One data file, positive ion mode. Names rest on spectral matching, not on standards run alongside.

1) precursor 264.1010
101.0600  45
109.1010  144
155.1063  182
229.1431  117
246.0906  1000 C17H12NO+ (loss of H2O)
247.0941  41
264.1021  94 C17H14NO2+ (precursor)
What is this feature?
Likely formula C17H13NO2 ([M+H]+, ion C17H14NO2+). Eluted at 7.9 min.
Candidates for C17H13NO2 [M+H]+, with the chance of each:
  2-(naphthalen-2-ylamino)benzoic acid, O=C(O)c1ccccc1Nc1ccc2ccccc2c1: 27%
  other: 73%

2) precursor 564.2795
72.0811  350 C4H10N+
152.0699  766 C8H10NO2+
159.0911  785 C10H11N2+
171.1488  339 C9H19N2O+
187.0858  79 C11H11N2O+
199.1447  114 C10H19N2O2+
207.0760  257 C10H11N2O3+
241.1336  259 C15H17N2O+
244.2250  81
251.1388  121 C13H19N2O3+
258.1586  1000 C15H20N3O+
263.0540  70 C13H11O6+
286.1542  366 C16H20N3O2+
338.1485  300 C19H20N3O3+
366.1428  254 C20H20N3O4+ (loss of C10H18N2O2)
433.8713  86
437.2659  85
548.8015  68
Annotation?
Composition C30H38N5O6+; not identified further. Another ion of the same compound would help confirm this. Eluted at 8.5 min.

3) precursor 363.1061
257.0797  93 C15H13O4+ (loss of C3H6O4)
271.0591  279 C15H11O5+ (loss of C3H8O3)
285.0746  64 C16H13O5+ (loss of C2H6O3)
286.0822  246 C16H14O5+•
301.1058  1000 C17H17O5+ (loss of CH2O3)
302.1096  120
313.0690  487 C17H13O6+ (loss of CH6O2)
314.0728  60
Identity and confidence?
Likely formula C18H18O8 ([M+H]+, ion C18H19O8+). Class: Benzene and substituted derivatives. Eluted at 8.7 min.
Candidates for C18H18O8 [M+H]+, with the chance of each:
  COC(=O)c1cc(OC)cc(OC)c1Oc1cc(C)cc(O)c1C(=O)O (in silico): 6%
  8'-O-methylasterric acid, COC(=O)c1cc(O)cc(OC)c1Oc1cc(C)cc(OC)c1C(=O)O: 5%
  other: 89%

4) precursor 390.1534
114.0915  87
149.0229  429 C8H5O3+
257.0805  76 C15H13O4+ (loss of C5H11NO3)
271.0591  209 C15H11O5+ (loss of C5H13NO2)
286.0828  251 C16H14O5+•
301.1058  1000 C17H17O5+ (loss of C3H7NO2)
302.1077  128
313.0688  501 C17H13O6+ (loss of C3H11NO)
314.0724  67
Annotation?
Composition C20H24NO7+; not identified further. Eluted at 8.7 min.

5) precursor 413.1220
181.0491  1000 C9H9O4+
182.0530  72
215.0698  338 C13H11O3+ (loss of C9H10O5)
233.0803  260 C13H13O4+ (loss of C9H8O4)
What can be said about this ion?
Likely formula C22H20O8 ([M+H]+, ion C22H21O8+). Eluted at 8.7 min.
Candidates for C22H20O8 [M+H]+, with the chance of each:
  4'-hydroxy-3'-methoxy-(S)-mitorubrin, CC=CC1=CC2=CC(=O)C(C)(OC(=O)c3c(C)cc(O)c(O)c3OC)C(=O)C2=CO1: 30%
  6'-hydroxy-3'-methoxy-mitorubrin, CC=CC1=CC2=CC(=O)C(C)(OC(=O)c3c(OC)cc(O)c(O)c3C)C(=O)C2=CO1: 5%
  other: 65%

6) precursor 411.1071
60.9921  50 CHO3+
151.0390  263 C8H7O3+
159.8008  66
179.0342  92 C9H7O4+
179.0693  423 C10H11O3+
187.0747  437 C12H11O2+
194.9418  54
214.9192  55
215.0694  627 C13H11O3+ (loss of C9H8O5)
233.0813  290 C13H13O4+ (loss of C9H6O4)
257.3075  59
411.1060  1000 C22H19O8+ (precursor)
What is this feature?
Composition C22H19O8+; not identified further. Eluted at 9.0 min.

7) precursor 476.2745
72.9197  69
88.9120  73
120.9664  89
195.0028  87 C3H9NaO6P+
250.8224  76
283.9656  73
313.2723  538 C19H37O3+ (loss of C2H7NNaO4P)
318.3341  85
415.2210  279 C19H37NaO6P+ (loss of C2H7NO)
433.2326  1000 C19H39NaO7P+ (loss of C2H5N)
434.2397  98
Annotation?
[M+Na]+ of LPE 16:0, C21H44NO7P; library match, given at the level the spectrum supports. Eluted at 9.3 min.

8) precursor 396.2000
173.0961  53 C12H13O+
215.1418  189 C15H19O+ (loss of C5H11NO6)
217.0855  151 C13H13O3+ (loss of C7H17NO4)
231.1382  213 C15H19O2+ (loss of C5H11NO5)
241.1221  162
243.1377  205 C16H19O2+ (loss of C4H11NO5)
259.1318  513 C16H19O3+ (loss of C4H11NO4)
260.1357  40
261.1474  281 C16H21O3+ (loss of C4H9NO4)
287.1275  178 C17H19O4+ (loss of C3H11NO3)
333.1316  1000 C18H21O6+ (loss of C2H9NO)
334.1366  148
351.1417  353 C18H23O7+ (loss of C2H7N)
Identity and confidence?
Likely formula C20H26O7 ([M+NH4]+, ion C20H30NO7+). Eluted at 9.4 min.

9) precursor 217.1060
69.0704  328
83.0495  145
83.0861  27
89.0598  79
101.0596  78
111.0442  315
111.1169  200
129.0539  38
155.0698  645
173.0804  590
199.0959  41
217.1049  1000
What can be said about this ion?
No annotation. Eluted at 9.4 min.

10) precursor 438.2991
69.0704  99 C5H9+
95.0857  201 C7H11+
109.1012  105 C8H13+
119.0855  76 C9H11+
120.0442  1000 C7H6NO+
136.0756  73 C8H10NO+
145.1012  177 C11H13+
146.0598  426 C9H8NO+
147.1165  100 C11H15+
159.1167  164 C12H15+
161.1324  82 C12H17+
173.1316  170 C13H17+
175.1478  257 C13H19+
201.1630  69 C15H21+
257.2251  642 C19H29+ (loss of C9H11NO3)
374.2834  161 C27H36N+ (loss of CH2O2 + H2O)
392.2961  228 C27H38NO+ (loss of CH2O2)
420.2891  177 C28H38NO2+ (loss of H2O)
Identity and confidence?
Likely formula C28H39NO3 ([M+H]+, ion C28H40NO3+). Eluted at 9.5 min.

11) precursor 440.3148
73.0289  82 C3H5O2+
89.0599  153
93.0703  84 C7H9+
95.0856  109 C7H11+
106.0654  97 C7H8N+
107.0856  125 C8H11+
109.1015  104 C8H13+
118.0649  139 C8H8N+
121.1009  114 C9H13+
130.0647  103 C9H8N+
146.0599  1000 C9H8NO+
147.1167  145 C11H15+
200.1071  434 C13H14NO+
203.1788  94 C15H23+
214.1227  124 C14H16NO+
404.2915  126
422.3051  816 C28H40NO2+ (loss of H2O)
423.3086  114
What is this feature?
Composition C28H42NO3+; not identified further. Eluted at 9.8 min.

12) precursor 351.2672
67.0547  187 C5H7+
69.0704  106 C5H9+
74.0969  112
81.0702  229 C6H9+
93.0701  118 C7H9+
95.0859  277 C7H11+
107.0858  121 C8H11+
109.1012  1000 C8H13+
119.0857  191 C9H11+
121.1013  329 C9H13+
131.0853  101 C10H11+
145.1006  111 C11H13+
147.1166  200 C11H15+
159.1164  191 C12H15+ (loss of C13H20O)
201.1640  96 C15H21+ (loss of C10H14O)
295.2046  216 C21H27O+ (loss of C4H8)
333.2576  180 C25H33+ (loss of H2O)
351.2672  438 C25H35O+ (precursor)
Identity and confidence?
Composition C25H35O+; not identified further. Class: Prenol lipids. Eluted at 9.9 min.

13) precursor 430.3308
81.0704  38 C6H9+
88.0758  28 C4H10NO+
95.0858  116 C7H11+
109.1014  41 C8H13+
121.1012  49 C9H13+
123.1166  27 C9H15+
135.1168  32 C10H15+
159.1162  30 C12H15+
205.1951  43 C15H25+
206.1174  160 C12H16NO2+
208.1320  30 C12H18NO2+
325.2855  30
412.3193  384 C27H42NO2+ (loss of H2O)
430.3311  1000 C27H44NO3+ (precursor)
What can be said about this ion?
Composition C27H44NO3+; not identified further. Eluted at 9.9 min.

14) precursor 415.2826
109.1015  49 C8H13+
119.0854  68 C9H11+
135.1166  53 C10H15+
139.0387  1000 C7H7O3+
140.0422  67
149.1324  60 C11H17+
163.1481  55 C12H19+
203.1792  56 C15H23+
207.1009  156 C12H15O3+
259.2413  368 C19H31+ (loss of C7H8O4)
260.2453  66
397.2745  126 C26H37O3+ (loss of H2O)
415.2838  143 C26H39O4+ (precursor)
Identity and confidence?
Composition C26H39O4+; not identified further. Eluted at 10.0 min.

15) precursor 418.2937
67.0546  116 C5H7+
81.0704  107 C6H9+
95.0859  345 C7H11+
107.0858  216 C8H11+
109.0649  131 C7H9O+
109.1012  1000 C8H13+
119.0849  99 C9H11+
121.1012  87 C9H13+
159.1165  369 C12H15+
163.0745  115 C10H11O2+
171.1169  89 C13H15+
211.1475  91 C16H19+
227.1784  103 C17H23+ (loss of C8H17NO4)
237.1651  94
255.1725  94
291.1735  281
347.2374  239 C25H31O+ (loss of H9NO3)
365.2487  89 C25H33O2+ (loss of 2 H2O + NH3)
Which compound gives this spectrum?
Likely formula C25H36O4 ([M+NH4]+, ion C25H40NO4+). Eluted at 10.0 min.
Candidates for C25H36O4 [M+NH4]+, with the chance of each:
  Ophiobolin A, CC(C)=CC1CC(C)C2(CCC3(C)CC4C(C(=O)CC4(C)O)C(C=O)=CCC32)O1: 11%
  other: 89%

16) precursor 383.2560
107.0855  212 C8H11+
109.1013  285 C8H13+
145.1007  348 C11H13+
157.1007  285 C12H13+
159.1163  277 C12H15+
163.0748  333 C10H11O2+
171.1169  198 C13H15+
197.1320  255 C15H17+ (loss of C10H18O3)
199.1475  1000 C15H19+ (loss of C10H16O3)
201.1628  474 C15H21+ (loss of C10H14O3)
211.1477  187 C16H19+ (loss of C9H16O3)
221.1314  190 C17H17+ (loss of C8H18O3)
223.1468  202 C17H19+ (loss of C8H16O3)
237.1626  230 C18H21+ (loss of C7H14O3)
263.1776  236
291.1736  429
347.2351  277 C25H31O+ (loss of 2 H2O)
365.2438  186
Identity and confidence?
Composition C25H35O3+; not identified further. Eluted at 10.1 min.

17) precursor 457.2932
95.0859  45 C7H11+
109.1014  45 C8H13+
121.1012  42 C9H13+
123.1168  43 C9H15+
135.1164  64 C10H15+
139.0385  1000 C7H7O3+
149.1322  93 C11H17+
163.1471  75 C12H19+
175.1472  69 C13H19+
189.1624  65
203.1792  46 C15H23+
207.1007  123 C12H15O3+
259.2411  551 C19H31+ (loss of C9H10O5)
260.2442  80
397.2733  61 C26H37O3+ (loss of C2H4O2)
Best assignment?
Likely formula C28H40O5 ([M+H]+, ion C28H41O5+). Class: Naphthopyrans. Eluted at 10.1 min.
Candidates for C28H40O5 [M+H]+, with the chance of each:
  Aszonapyrone A, C=C1CCC2C(C)(CCC3C(C)(C)C(OC(C)=O)CCC32C)C1Cc1c(O)cc(C)oc1=O: 30%
  Chevalone C, CC(=O)OC1CCC2(C)C(CCC3(C)C4Cc5c(oc(C)cc5=O)OC4(C)CCC32)C1(C)C: 24%
  Chevalone B, CC(=O)OC1CCC2(C)C(CCC3(C)C4Cc5c(cc(C)oc5=O)OC4(C)CCC32)C1(C)C: 14%
  Sartorypyrone A, C=C1CCC(OC(C)=O)C(C)(C)C1CCC(C)=CCCC(C)=CCc1c(O)cc(C)oc1=O: 8%
  sartorypyrone G, C=C1CCC2C(C)(C)C(OC(C)=O)CCC2(C)C1CCC(C)=CCc1c(O)cc(C)oc1=O: 6%
  other: 18%

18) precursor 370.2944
67.0547  640 C5H7+
79.0547  344 C6H7+
81.0702  858 C6H9+
93.0700  555 C7H9+
95.0856  1000 C7H11+
107.0857  503 C8H11+
109.1014  635 C8H13+
119.0856  266 C9H11+
121.1008  525 C9H13+
123.1169  304 C9H15+
131.0857  246 C10H11+
133.1010  368 C10H13+
135.1164  712 C10H15+
145.1012  268 C11H13+
147.1169  304 C11H15+
149.1324  332 C11H17+
159.1171  294 C12H15+
261.2203  501 C18H29O+ (loss of C3H11NO3)
What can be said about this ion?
Likely formula C21H36O4 ([M+NH4]+, ion C21H40NO4+). Eluted at 10.1 min.

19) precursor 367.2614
67.0547  204 C5H7+
81.0702  207 C6H9+
95.0857  267 C7H11+
107.0855  245 C8H11+
109.1011  1000 C8H13+
119.0853  192 C9H11+
145.1007  288 C11H13+
157.1007  204 C12H13+
159.1162  258 C12H15+
171.1161  202 C13H15+ (loss of C12H20O2)
195.1162  212 C15H15+ (loss of C10H20O2)
197.1317  265 C15H17+ (loss of C10H18O2)
201.1631  229 C15H21+ (loss of C10H14O2)
209.1313  205 C16H17+ (loss of C9H18O2)
239.1782  195 C18H23+ (loss of C7H12O2)
293.1888  307 C21H25O+ (loss of C4H10O)
349.2499  381
367.2614  477 C25H35O2+ (precursor)
What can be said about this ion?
Composition C25H35O2+; not identified further. Eluted at 10.1 min.

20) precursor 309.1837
59.0497  57 C3H7O+
107.0492  1000 C7H7O+
109.0651  57 C7H9O+
109.1013  53 C8H13+
145.1012  216 C11H13+ (loss of C10H12O2)
149.0592  591 C9H9O2+ (loss of C12H16)
157.1013  82 C12H13+ (loss of C9H12O2)
159.1158  52 C12H15+ (loss of C9H10O2)
181.0857  272
190.8290  44
207.1172  58 C16H15+ (loss of C5H10O2)
221.1325  46 C17H17+ (loss of C4H8O2)
249.1625  45 C19H21+ (loss of C2H4O2)
263.1798  209 C20H23+ (loss of CH2O2)
281.1894  195 C20H25O+ (loss of CO)
291.1728  532 C21H23O+ (loss of H2O)
291.2042  52
309.1839  371 C21H25O2+ (precursor)
What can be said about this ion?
Composition C21H25O2+; not identified further. Eluted at 10.1 min.

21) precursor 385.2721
67.0548  155 C5H7+
81.0703  141 C6H9+
95.0857  133 C7H11+
107.0855  190 C8H11+
109.0649  127 C7H9O+
109.1012  1000 C8H13+
119.0852  144 C9H11+
145.1004  178 C11H13+
159.1163  154 C12H15+
171.1162  146 C13H15+
195.1165  178 C15H15+ (loss of C10H22O3)
197.1318  155 C15H17+ (loss of C10H20O3)
201.1628  222 C15H21+ (loss of C10H16O3)
209.1320  129 C16H17+ (loss of C9H20O3)
239.1787  151 C18H23+ (loss of C7H14O3)
267.1742  137 C19H23O+ (loss of C6H14O2)
293.1888  161
349.2513  182 C25H33O+ (loss of 2 H2O)
Which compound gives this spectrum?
Composition C25H37O3+; not identified further. Eluted at 10.3 min.

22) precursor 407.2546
55.0548  19 C4H7+
57.0705  19 C4H9+
58.9282  17
61.9510  17
71.0648  16
71.0859  29 C5H11+
89.0599  145
95.0855  25 C7H11+
129.0519  24 C4H10NaO3+
133.0860  20
185.1152  25 C8H18NaO3+
206.7996  18
389.2434  37 C25H34NaO2+ (loss of H2O)
407.2548  1000 C25H36NaO3+ (precursor)
Best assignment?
Composition C25H36NaO3+; not identified further. Another ion of the same compound would help confirm this. Eluted at 10.3 min.

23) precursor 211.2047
55.0547  101 C4H7+ (loss of C10H20O)
57.0704  502 C4H9+ (loss of C10H18O)
67.0546  416 C5H7+ (loss of C9H20O)
69.0704  104 C5H9+ (loss of C9H18O)
71.0858  281 C5H11+ (loss of C9H16O)
72.8819  59
81.0703  533 C6H9+ (loss of C8H18O)
85.1014  85 C6H13+ (loss of C8H14O)
89.0599  287
95.0858  1000 C7H11+ (loss of C7H16O)
105.0335  297
109.1014  286 C8H13+ (loss of C6H14O)
133.0855  106
138.1118  111
149.0591  550
177.8118  77
191.8958  68
195.1221  102
What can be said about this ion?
Composition C14H27O+; not identified further. Eluted at 10.3 min.
Candidates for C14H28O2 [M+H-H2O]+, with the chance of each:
  Myristic acid, CCCCCCCCCCCCCC(=O)O: 23%
  1-hydroxytetradecan-4-one, CCCCCCCCCCC(=O)CCCO: 10%
  Ethyl dodecanoate, CCCCCCCCCCCC(=O)OCC: 9%
  2-hydroxytetradecan-5-one, CCCCCCCCCC(=O)CCC(C)O: 7%
  other: 51%

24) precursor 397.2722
81.0703  75 C6H9+
95.0858  111 C7H11+
107.0858  68 C8H11+
109.1010  132 C8H13+
119.0856  68 C9H11+
121.1010  94 C9H13+
123.1166  72 C9H15+
133.1009  80 C10H13+
135.1165  67 C10H15+
139.0385  1000 C7H7O3+
140.0418  59
149.1320  103 C11H17+
177.1638  63 C13H21+
181.0856  65 C10H13O3+
189.1642  83 C14H21+
203.1788  146 C15H23+ (loss of C11H14O3)
207.1005  143 C12H15O3+ (loss of C14H22)
259.2420  78 C19H31+ (loss of C7H6O3)
Which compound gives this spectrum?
Composition C26H37O3+; not identified further. Eluted at 10.4 min.

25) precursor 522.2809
67.0546  197 C5H7+
69.0702  138 C5H9+
81.0704  223 C6H9+
88.0395  47 C3H6NO2+
95.0857  177 C7H11+
107.0856  41 C8H11+
109.1012  105 C8H13+
337.2718  1000 C21H37O3+ (loss of C3H8NO6P)
338.2770  143
Annotation?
Composition C24H45NO9P+; not identified further. Eluted at 10.4 min.

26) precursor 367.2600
67.0547  177 C5H7+
81.0703  161 C6H9+
95.0859  156 C7H11+
107.0856  222 C8H11+
109.1012  1000 C8H13+
145.1005  268 C11H13+
157.1011  154 C12H13+
171.1164  187 C13H15+ (loss of C12H20O2)
185.1323  146 C14H17+ (loss of C11H18O2)
197.1326  220 C15H17+ (loss of C10H18O2)
201.1630  185 C15H21+ (loss of C10H14O2)
209.1324  144 C16H17+ (loss of C9H18O2)
239.1780  215 C18H23+ (loss of C7H12O2)
265.1956  147 C20H25+ (loss of C5H10O2)
267.1743  158 C19H23O+ (loss of C6H12O)
293.1893  268 C21H25O+ (loss of C4H10O)
349.2503  322 C25H33O+ (loss of H2O)
367.2613  310 C25H35O2+ (precursor)
What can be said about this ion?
Composition C25H35O2+; not identified further. Eluted at 10.6 min.

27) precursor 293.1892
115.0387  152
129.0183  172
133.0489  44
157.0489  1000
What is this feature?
Unknown. Eluted at 10.6 min.

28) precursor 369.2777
69.0703  577 C5H9+
81.0702  734 C6H9+
93.0702  378 C7H9+
95.0857  618 C7H11+
107.0856  501 C8H11+
109.1012  1000 C8H13+
119.0855  477 C9H11+
131.0852  374 C10H11+
145.1008  662 C11H13+
157.1008  449 C12H13+
159.1164  534 C12H15+
171.1164  401 C13H15+ (loss of C12H22O2)
199.1113  458 C14H15O+ (loss of C11H22O)
201.1268  420 C14H17O+ (loss of C11H20O)
213.1265  396 C15H17O+ (loss of C10H20O)
239.1423  450 C17H19O+ (loss of C8H18O)
351.2677  452 C25H35O+ (loss of H2O)
369.2782  621 C25H37O2+ (precursor)
What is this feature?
Composition C25H37O2+; not identified further. Eluted at 10.6 min.

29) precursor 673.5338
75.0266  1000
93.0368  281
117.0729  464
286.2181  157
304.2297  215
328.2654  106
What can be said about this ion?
No confident match or formula. Eluted at 10.7 min.

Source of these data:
Organisms in the study include: Bacteria, Fungi
MS platform: Q Exactive Plus
Material: building material coupon swab
Setting: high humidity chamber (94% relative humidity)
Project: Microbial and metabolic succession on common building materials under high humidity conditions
